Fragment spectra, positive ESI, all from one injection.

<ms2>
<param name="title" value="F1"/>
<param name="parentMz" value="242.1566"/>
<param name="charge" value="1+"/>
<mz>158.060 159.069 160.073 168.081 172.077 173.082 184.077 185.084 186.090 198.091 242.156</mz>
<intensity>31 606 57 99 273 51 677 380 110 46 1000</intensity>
<assignment>"C10H8NO+ (C6H12 lost)" "" "" "C12H10N+ (C4H10O lost)" "C11H10NO+ (C5H10 lost)" "" "C12H10NO+ (C4H10 lost)" "" "" "C13H12NO+ (C3H8 lost)" "precursor"</assignment>
</ms2>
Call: The ion is C16H20NO+. Class: Quinolines and derivatives. Confidence 1.00. It comes off at 6.1 min.

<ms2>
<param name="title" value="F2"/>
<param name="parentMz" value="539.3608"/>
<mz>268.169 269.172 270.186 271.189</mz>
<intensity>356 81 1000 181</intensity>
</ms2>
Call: Unknown. It comes off at 6.9 min.

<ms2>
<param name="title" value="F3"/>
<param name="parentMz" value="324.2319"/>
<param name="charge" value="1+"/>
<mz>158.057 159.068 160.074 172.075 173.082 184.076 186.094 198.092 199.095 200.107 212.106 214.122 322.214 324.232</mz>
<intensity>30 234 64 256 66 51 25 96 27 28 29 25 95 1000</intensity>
<assignment>"" "" "" "C11H10NO+" "" "C12H10NO+" "" "C13H12NO+" "" "C13H14NO+" "C14H14NO+" "C14H16NO+" "" "precursor"</assignment>
</ms2>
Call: The ion is C22H30NO+. Class: Quinolines and derivatives. Confidence 0.92. It comes off at 7.9 min.

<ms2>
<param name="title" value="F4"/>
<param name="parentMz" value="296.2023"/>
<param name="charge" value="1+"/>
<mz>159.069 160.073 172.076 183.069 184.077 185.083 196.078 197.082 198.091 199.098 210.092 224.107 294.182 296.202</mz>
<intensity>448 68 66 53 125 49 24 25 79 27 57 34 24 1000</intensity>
<assignment>"" "" "C11H10NO+" "" "C12H10NO+" "" "" "" "C13H12NO+ (C7H14 lost)" "" "C14H12NO+ (C6H14 lost)" "C15H14NO+ (C5H12 lost)" "" "precursor"</assignment>
</ms2>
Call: The ion is C20H26NO+. Class: Quinolines and derivatives. Confidence 0.99. It comes off at 7.4 min.

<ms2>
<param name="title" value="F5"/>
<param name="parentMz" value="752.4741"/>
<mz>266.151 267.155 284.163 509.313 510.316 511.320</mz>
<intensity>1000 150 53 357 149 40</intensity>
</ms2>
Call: No confident match or formula. It comes off at 6.2 min.

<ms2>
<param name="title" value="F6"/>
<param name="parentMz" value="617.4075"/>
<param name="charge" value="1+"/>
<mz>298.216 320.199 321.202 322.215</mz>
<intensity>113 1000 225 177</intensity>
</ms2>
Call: The ion is C40H54N2NaO2+. Class: Prenol lipids. Confidence 0.95. It comes off at 7.6 min.

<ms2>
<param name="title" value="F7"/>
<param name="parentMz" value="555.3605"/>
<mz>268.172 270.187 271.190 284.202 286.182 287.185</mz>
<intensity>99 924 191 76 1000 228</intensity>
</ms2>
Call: Unknown. It comes off at 7.0 min.

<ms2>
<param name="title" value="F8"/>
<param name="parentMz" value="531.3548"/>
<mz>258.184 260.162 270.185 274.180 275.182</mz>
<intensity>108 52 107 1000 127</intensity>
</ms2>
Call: No annotation. It comes off at 6.7 min.

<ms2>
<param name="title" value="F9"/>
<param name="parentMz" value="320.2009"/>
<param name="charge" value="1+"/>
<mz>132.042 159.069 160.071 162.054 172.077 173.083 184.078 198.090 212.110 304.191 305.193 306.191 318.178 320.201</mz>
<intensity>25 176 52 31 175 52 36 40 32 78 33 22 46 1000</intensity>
<assignment>"C6H7NNaO+" "" "" "" "C11H10NO+" "" "" "" "" "" "" "" "" "precursor"</assignment>
</ms2>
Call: C20H27NNaO+; most likely C20H27NO as [M+Na]+. No structure assigned. Class: Quinolines and derivatives. This ion alone may not settle the call. Confidence 0.92. It comes off at 7.5 min.

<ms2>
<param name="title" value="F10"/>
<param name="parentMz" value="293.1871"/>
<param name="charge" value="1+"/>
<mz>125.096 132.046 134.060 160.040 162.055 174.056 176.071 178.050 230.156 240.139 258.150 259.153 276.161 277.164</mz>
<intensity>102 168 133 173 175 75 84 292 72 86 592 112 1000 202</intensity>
<assignment>"C8H13O+" "C8H6NO+" "C8H8NO+" "C9H6NO2+" "C9H8NO2+" "" "C10H10NO2+" "C9H8NO3+" "C15H20NO+ (CH5NO2 lost)" "C16H18NO+ (2 H2O + NH3 lost)" "C16H20NO2+ (H2O + NH3 lost)" "" "C16H22NO3+ (NH3 lost)" ""</assignment>
</ms2>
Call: C16H25N2O3+; most likely C16H21NO3 as [M+NH4]+. No structure assigned. Confidence 0.97. It comes off at 6.6 min.

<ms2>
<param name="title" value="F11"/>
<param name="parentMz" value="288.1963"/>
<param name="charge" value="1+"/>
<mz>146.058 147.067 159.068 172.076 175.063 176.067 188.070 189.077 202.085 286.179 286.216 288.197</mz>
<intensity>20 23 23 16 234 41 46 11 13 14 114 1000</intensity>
<assignment>"C9H8NO+" "" "" "C11H10NO+" "" "" "C11H10NO2+" "" "C12H12NO2+ (C6H14 lost)" "" "" "precursor"</assignment>
</ms2>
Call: The ion is C18H26NO2+. Class: Quinolines and derivatives. Confidence 1.00. It comes off at 7.8 min.

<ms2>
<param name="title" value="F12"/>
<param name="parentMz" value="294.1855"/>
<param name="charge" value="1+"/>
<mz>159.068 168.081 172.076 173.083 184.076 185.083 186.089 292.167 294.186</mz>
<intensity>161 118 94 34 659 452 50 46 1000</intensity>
<assignment>"" "C12H10N+" "C11H10NO+" "" "C12H10NO+" "" "" "" "precursor"</assignment>
</ms2>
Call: Level 4: C20H24NO+. It comes off at 7.0 min.

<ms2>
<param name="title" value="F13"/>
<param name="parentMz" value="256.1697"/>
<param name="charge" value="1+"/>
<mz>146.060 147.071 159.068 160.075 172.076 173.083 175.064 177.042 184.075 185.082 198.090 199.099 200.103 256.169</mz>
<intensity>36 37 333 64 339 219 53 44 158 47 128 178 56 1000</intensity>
<assignment>"C9H8NO+" "" "" "C10H10NO+ (C7H12 lost)" "C11H10NO+ (C6H12 lost)" "" "" "" "C12H10NO+ (C5H12 lost)" "" "C13H12NO+ (C4H10 lost)" "" "" "precursor"</assignment>
</ms2>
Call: Formula only (level 4): ion C17H22NO+; adduct uncertain. It comes off at 6.5 min.

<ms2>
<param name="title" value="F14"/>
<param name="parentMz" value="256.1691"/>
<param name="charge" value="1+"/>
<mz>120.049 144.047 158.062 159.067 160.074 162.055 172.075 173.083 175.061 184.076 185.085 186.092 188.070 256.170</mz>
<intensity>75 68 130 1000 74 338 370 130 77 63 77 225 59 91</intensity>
<assignment>"" "" "" "" "" "" "C11H10NO+ (C6H12 lost)" "" "" "C12H10NO+ (C5H12 lost)" "" "C12H12NO+ (C5H10 lost)" "" "precursor"</assignment>
</ms2>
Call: The ion is C17H22NO+. Class: Quinolines and derivatives. Confidence 1.00. It comes off at 6.3 min.

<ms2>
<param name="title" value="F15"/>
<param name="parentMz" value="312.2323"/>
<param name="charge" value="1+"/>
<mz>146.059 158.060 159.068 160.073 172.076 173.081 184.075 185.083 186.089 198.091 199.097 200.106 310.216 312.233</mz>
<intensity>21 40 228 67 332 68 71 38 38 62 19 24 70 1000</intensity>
<assignment>"C9H8NO+" "C10H8NO+" "" "" "C11H10NO+" "" "C12H10NO+" "" "" "C13H12NO+" "" "C13H14NO+" "" "precursor"</assignment>
</ms2>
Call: C21H30NO+; most likely C21H29NO as [M+H]+. No structure assigned. Class: Quinolines and derivatives. Confidence 0.94. It comes off at 8.0 min.
Structure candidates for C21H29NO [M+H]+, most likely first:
  2-(3'-(2'-hexylcyclopropyl)propyl)-4-hydroxyquinoline, CCCCCCC1CC1CCCc1cc(=O)c2ccccc2[nH]1 (0.08)
  CCCCCCCCCC=CCc1cc(=O)c2ccccc2[nH]1 (in silico) (0.07)
  not listed (0.85)

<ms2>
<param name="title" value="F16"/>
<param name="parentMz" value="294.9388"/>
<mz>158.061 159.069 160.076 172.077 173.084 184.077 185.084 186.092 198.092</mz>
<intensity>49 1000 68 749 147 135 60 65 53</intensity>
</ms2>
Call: Not annotated. It comes off at 7.6 min.

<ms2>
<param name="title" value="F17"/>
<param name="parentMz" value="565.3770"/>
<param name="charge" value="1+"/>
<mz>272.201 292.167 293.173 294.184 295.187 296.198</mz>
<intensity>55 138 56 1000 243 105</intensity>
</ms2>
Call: The ion is C36H50N2NaO2+. Confidence 0.98. It comes off at 7.2 min.

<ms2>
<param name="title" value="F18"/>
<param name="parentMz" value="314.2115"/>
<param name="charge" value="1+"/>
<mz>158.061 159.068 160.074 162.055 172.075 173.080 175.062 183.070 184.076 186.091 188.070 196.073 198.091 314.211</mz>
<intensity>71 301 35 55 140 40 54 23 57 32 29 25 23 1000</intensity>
<assignment>"C10H8NO+" "" "" "C9H8NO2+" "C11H10NO+" "" "" "" "C12H10NO+" "C12H12NO+" "C11H10NO2+" "" "C13H12NO+" "precursor"</assignment>
</ms2>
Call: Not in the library, but it fragments like a known compound (CCCCCC=CCc1c(C)c(O)c2ccccc2[n+]1[O-]) offset by +28.0313 = +C2H4. Likely C20H27NO2, observed as [M+H]+. Treat the relationship as a lead only. It comes off at 7.6 min.

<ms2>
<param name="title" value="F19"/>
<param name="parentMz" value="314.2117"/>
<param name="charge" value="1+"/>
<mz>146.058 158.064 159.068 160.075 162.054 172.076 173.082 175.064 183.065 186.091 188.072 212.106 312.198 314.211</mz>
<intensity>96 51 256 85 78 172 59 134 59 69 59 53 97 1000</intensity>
<assignment>"" "" "" "C10H10NO+" "C9H8NO2+" "C11H10NO+" "" "" "" "C12H12NO+" "C11H10NO2+" "C14H14NO+" "" "precursor"</assignment>
</ms2>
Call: The ion is C20H28NO2+. Class: Quinolines and derivatives. Confidence 1.00. It comes off at 7.6 min.

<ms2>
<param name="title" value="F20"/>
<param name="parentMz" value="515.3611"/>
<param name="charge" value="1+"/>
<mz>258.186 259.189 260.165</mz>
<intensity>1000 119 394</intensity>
<assignment>"C17H24NO+" "" "C16H22NO2+"</assignment>
</ms2>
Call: The ion is C34H47N2O2+. Confidence 0.98. It comes off at 6.7 min.

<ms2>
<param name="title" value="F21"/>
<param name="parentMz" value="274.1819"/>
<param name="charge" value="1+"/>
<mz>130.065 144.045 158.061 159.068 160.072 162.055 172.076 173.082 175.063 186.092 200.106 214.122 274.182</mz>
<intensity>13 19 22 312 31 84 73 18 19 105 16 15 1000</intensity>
<assignment>"C9H8N+" "" "C10H8NO+" "" "" "C9H8NO2+" "C11H10NO+" "" "" "C12H12NO+ (C5H12O lost)" "" "C14H16NO+ (C3H8O lost)" "precursor"</assignment>
</ms2>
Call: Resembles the [M+H]+ spectrum of 2-Nonylquinolin-4(1h)-One (CCCCCCCCCc1cc(=O)c2ccccc2[nH]1, m/z 272.2009); the precursor differs by +O -CH2. Ion C17H24NO2+, neutral C17H23NO2. Treat the relationship as a lead only. It comes off at 6.8 min.

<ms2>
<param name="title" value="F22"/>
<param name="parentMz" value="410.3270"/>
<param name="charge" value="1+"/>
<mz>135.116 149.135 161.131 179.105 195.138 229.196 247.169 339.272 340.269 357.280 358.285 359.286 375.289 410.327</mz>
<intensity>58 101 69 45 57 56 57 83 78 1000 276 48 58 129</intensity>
<assignment>"C10H15+" "" "C12H17+" "" "C12H19O2+" "" "" "C24H35O+ (H9NO3 lost)" "" "C24H37O2+ (2 H2O + NH3 lost)" "" "" "C24H39O3+ (H2O + NH3 lost)" "precursor"</assignment>
</ms2>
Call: Level 3: C24H40O4 | [M+NH4]+ | Deoxycholic acid or isomer | CC(CCC(=O)O)C1CCC2C3CCC4CC(O)CCC4(C)C3CC(O)C12C The spectrum does not separate it from ChenoDeoxyCholic acid (CC(CCC(=O)O)C1CCC2C3C(O)CC4CC(O)CCC4(C)C3CCC12C). Class: Steroids and steroid derivatives. It comes off at 7.3 min.

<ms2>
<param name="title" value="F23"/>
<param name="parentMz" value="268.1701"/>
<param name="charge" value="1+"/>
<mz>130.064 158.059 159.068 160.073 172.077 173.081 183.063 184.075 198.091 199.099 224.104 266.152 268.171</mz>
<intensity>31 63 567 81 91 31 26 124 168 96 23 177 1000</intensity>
<assignment>"C9H8N+" "C10H8NO+" "" "" "C11H10NO+ (C7H12 lost)" "" "" "C12H10NO+ (C6H12 lost)" "C13H12NO+ (C5H10 lost)" "" "" "" "precursor"</assignment>
</ms2>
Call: C18H22NO+; most likely C18H21NO as [M+H]+. No structure assigned. Class: Quinolines and derivatives. Confidence 0.92. It comes off at 6.2 min.
Structure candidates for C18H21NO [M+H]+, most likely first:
  2-nona-3,6-dienyl-1H-quinolin-4-one, CCC=CCC=CCCc1cc(=O)c2ccccc2[nH]1 (0.30)
  not listed (0.70)

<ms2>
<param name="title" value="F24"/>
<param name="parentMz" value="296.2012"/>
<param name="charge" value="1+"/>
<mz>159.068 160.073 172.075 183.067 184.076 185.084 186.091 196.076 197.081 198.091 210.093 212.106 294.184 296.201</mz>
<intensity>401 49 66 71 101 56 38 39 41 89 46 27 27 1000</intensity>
<assignment>"" "" "C11H10NO+" "" "C12H10NO+" "" "C12H12NO+" "C13H10NO+" "" "C13H12NO+ (C7H14 lost)" "C14H12NO+ (C6H14 lost)" "C14H14NO+ (C6H12 lost)" "" "precursor"</assignment>
</ms2>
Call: The ion is C20H26NO+. Class: Quinolines and derivatives. Confidence 0.99. It comes off at 7.3 min.

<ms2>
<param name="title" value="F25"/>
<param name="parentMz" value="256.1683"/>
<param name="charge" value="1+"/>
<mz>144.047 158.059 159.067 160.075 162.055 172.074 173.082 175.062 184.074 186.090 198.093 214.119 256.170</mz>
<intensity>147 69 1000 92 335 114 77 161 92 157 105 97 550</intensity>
<assignment>"" "C10H8NO+ (C7H14 lost)" "" "C10H10NO+ (C7H12 lost)" "" "" "" "" "C12H10NO+ (C5H12 lost)" "C12H12NO+ (C5H10 lost)" "C13H12NO+ (C4H10 lost)" "" "precursor"</assignment>
</ms2>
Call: The ion is C17H22NO+. Class: Quinolines and derivatives. Confidence 1.00. It comes off at 6.4 min.

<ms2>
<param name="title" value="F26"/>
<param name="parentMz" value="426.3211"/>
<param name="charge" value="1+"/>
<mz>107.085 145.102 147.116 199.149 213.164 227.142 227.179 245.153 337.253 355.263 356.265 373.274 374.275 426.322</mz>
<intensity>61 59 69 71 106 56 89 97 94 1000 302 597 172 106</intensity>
<assignment>"C8H11+" "C11H13+" "C11H15+" "C15H19+" "C16H21+" "C16H19O+" "C17H23+" "" "C24H33O+ (H11NO4 lost)" "C24H35O2+ (H9NO3 lost)" "" "C24H37O3+ (2 H2O + NH3 lost)" "" "precursor"</assignment>
</ms2>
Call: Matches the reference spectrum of cholic acid. Formula C24H40O5, ion [M+NH4]+, structure CC(CCC(=O)O)C1CCC2C3C(O)CC4CC(O)CCC4(C)C3CC(O)C12C. Class: Steroids and steroid derivatives. It comes off at 6.3 min.

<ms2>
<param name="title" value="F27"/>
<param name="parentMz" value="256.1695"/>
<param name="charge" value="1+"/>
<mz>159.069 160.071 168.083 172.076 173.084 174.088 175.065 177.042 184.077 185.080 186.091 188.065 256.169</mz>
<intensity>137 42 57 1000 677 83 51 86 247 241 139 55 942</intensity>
<assignment>"" "" "C12H10N+ (C5H12O lost)" "C11H10NO+ (C6H12 lost)" "" "" "" "" "C12H10NO+ (C5H12 lost)" "" "C12H12NO+ (C5H10 lost)" "" "precursor"</assignment>
</ms2>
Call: The ion is C17H22NO+. Class: Quinolines and derivatives. Confidence 1.00. It comes off at 6.4 min.

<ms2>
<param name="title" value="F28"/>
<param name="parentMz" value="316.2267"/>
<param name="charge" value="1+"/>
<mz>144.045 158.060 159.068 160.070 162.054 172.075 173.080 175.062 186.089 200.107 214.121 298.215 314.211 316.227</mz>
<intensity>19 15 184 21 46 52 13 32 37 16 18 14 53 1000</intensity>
<assignment>"C9H6NO+" "C10H8NO+" "" "" "C9H8NO2+" "C11H10NO+" "" "" "" "C13H14NO+" "C14H16NO+" "C20H28NO+ (H2O lost)" "" "precursor"</assignment>
</ms2>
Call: The ion is C20H30NO2+. Class: Quinolines and derivatives. Confidence 1.00. It comes off at 8.1 min.

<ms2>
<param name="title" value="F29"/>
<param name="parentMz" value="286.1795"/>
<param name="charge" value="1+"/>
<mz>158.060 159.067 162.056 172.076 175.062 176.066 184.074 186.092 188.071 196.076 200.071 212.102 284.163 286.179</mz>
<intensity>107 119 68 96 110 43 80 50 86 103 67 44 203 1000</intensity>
<assignment>"C10H8NO+" "" "C9H8NO2+" "C11H10NO+" "" "" "" "C12H12NO+" "C11H10NO2+ (C7H14 lost)" "" "C12H10NO2+ (C6H14 lost)" "" "" "precursor"</assignment>
</ms2>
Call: C18H24NO2+ fits the precursor and fragments; [M+H]+ of C18H23NO2. Structure not assigned. It comes off at 6.7 min.

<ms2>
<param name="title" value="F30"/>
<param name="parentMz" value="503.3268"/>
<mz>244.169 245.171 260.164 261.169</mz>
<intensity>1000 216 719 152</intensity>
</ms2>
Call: Not annotated. It comes off at 6.2 min.

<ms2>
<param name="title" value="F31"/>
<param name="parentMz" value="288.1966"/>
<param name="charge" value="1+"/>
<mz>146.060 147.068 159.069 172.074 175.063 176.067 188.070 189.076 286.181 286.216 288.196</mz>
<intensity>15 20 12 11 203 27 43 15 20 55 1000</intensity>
<assignment>"C9H8NO+" "" "" "C11H10NO+" "" "" "C11H10NO2+" "" "" "" "precursor"</assignment>
</ms2>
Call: The ion is C18H26NO2+. Class: Quinolines and derivatives. Confidence 1.00. It comes off at 7.8 min.

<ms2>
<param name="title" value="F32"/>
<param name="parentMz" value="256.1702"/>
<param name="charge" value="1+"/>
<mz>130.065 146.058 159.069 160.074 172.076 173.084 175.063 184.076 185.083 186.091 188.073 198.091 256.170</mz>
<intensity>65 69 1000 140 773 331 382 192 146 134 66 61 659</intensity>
<assignment>"C9H8N+" "C9H8NO+" "" "" "C11H10NO+ (C6H12 lost)" "" "" "C12H10NO+ (C5H12 lost)" "" "C12H12NO+ (C5H10 lost)" "" "C13H12NO+ (C4H10 lost)" "precursor"</assignment>
</ms2>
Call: The ion is C17H22NO+. Class: Quinolines and derivatives. Confidence 1.00. It comes off at 6.6 min.

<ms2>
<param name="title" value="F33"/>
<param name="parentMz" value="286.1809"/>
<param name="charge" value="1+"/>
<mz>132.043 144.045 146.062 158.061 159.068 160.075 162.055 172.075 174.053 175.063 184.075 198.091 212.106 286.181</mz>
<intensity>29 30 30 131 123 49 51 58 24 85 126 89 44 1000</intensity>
<assignment>"C8H6NO+" "C9H6NO+" "C9H8NO+" "C10H8NO+" "" "C10H10NO+" "C9H8NO2+" "C11H10NO+" "C10H8NO2+ (piece *c1c(C)c(O)c2ccccc2[n+]1[O-])" "" "C12H10NO+" "C13H12NO+ (C5H12O lost)" "C14H14NO+ (C4H10O lost)" "precursor"</assignment>
</ms2>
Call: C18H23NO2, [M+H]+, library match (level 2). SMILES CCCCCC=CCc1c(C)c(O)c2ccccc2[n+]1[O-] Stereochemistry is not determined. It comes off at 6.9 min.

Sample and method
The study covers: Pseudomonas, Stenotrophomonas, Achromobacter
Acquired on: maXis
Sample: health: cystic fibrosis lung isolate; material: bacterial culture
Project: MicrobialIsolates CFlungs
Repository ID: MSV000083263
